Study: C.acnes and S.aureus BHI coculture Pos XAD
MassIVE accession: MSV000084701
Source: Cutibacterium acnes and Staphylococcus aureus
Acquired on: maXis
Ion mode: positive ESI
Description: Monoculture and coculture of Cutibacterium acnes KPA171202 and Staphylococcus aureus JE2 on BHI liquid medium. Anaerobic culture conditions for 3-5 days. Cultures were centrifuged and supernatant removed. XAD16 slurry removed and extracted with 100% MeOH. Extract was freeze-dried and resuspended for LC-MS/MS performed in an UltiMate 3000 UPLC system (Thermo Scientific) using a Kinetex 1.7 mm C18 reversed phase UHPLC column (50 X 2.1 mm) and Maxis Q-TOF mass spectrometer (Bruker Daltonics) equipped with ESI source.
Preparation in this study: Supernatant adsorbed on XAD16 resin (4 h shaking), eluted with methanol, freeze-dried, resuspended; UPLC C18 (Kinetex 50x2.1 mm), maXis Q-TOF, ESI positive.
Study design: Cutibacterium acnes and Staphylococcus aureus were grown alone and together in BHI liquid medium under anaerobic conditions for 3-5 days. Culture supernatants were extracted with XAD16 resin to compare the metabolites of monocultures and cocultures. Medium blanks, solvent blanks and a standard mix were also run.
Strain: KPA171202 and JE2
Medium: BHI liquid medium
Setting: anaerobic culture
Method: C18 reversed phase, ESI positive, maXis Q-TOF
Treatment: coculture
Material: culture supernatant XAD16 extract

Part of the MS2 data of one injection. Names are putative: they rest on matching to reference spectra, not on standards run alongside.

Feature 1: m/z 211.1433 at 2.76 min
98.058:29[C5H8NO+] 107.059:11[C6H7N2+] 110.071:51 114.090:14[C6H12NO+] 122.072:13[C8H10O+•] 125.069:100[C6H9N2O+] 138.126:34[C9H16N+] 140.142:12[C9H18N+] 146.058:20 154.074:34 155.076:9 155.153:12[C9H19N2+] 167.084:12 178.059:17 183.147:42[C10H19N2O+] 194.116:12[C11H16NO2+] 195.076:33 211.142:67[C11H19N2O2+ precursor]
Interpretation: Ion C11H19N2O2+, likely [M+H]+ of C11H18N2O2; structure open. Estimated probability 0.92.
Chance of each structure for C11H18N2O2 [M+H]+: Cyclo(proline-leucine), CC(C)CC1NC(=O)C2CCCN2C1=O 0.28 | not listed 0.72

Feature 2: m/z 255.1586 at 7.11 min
107.084:18[C8H11+] 109.101:59[C8H13+] 111.081:23 119.081:14 123.117:17[C9H15+] 125.094:26 133.099:13[C10H13+] 135.076:25 135.113:13 137.095:29[C9H13O+] 139.074:54[C8H11O2+] 149.131:67[C11H17+] 151.148:50[C11H19+] 167.139:45 168.140:18 177.123:14 191.140:16 195.137:100[C12H19O2+]
Interpretation: Composition C14H23O4+; not identified further. Estimated probability 1.00.

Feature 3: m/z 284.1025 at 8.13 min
107.052:4 130.069:3 137.043:4 141.055:4 166.061:3 167.059:34[C11H7N2+] 168.067:5 185.069:100[C11H9N2O+] 186.073:18 188.142:4 213.061:31 214.071:4 237.096:4 238.096:10[C14H12N3O+] 240.265:7 284.105:4
Interpretation: Ion C15H14N3O3+, likely [M+H]+ of C15H13N3O3; structure open. Likely class: Indoles and derivatives. Estimated probability 0.96.
Chance of each structure for C15H13N3O3 [M+H]+: 2-(9H-pyrido[3,4-b]indole-3-carbonylamino)propanoic acid, CC(NC(=O)c1cc2c(cn1)[nH]c1ccccc12)C(=O)O 0.51 | CC(NC(=O)c1nccc2c1[nH]c1ccccc12)C(=O)O (in silico) 0.08 | not listed 0.41

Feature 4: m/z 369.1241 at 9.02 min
107.051:9 165.068:22[C13H9+] 166.076:61[C13H10+•] 167.080:22 179.084:12[C14H11+] 181.098:16 189.030:7[C7H10O4P+] 196.089:13 199.114:7 222.056:8 229.055:7 243.053:19 249.074:6 256.124:12[C20H16+•] 261.065:42[C14H14O3P+] 262.072:16 279.074:18[C14H16O4P+] 369.125:100[C21H22O4P+ precursor]
Interpretation: Formula C21H21O4P, ion [M+H]+. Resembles Tri-m-Tolyl Phosphate (Cc1cccc(OP(=O)(Oc2cccc(C)c2)Oc2cccc(C)c2)c1) but not peak for peak; possibly an isomer. Alternative with the same formula: Tris(4-methylphenyl) phosphate (Cc1ccc(OP(=O)(Oc2ccc(C)cc2)Oc2ccc(C)cc2)cc1).
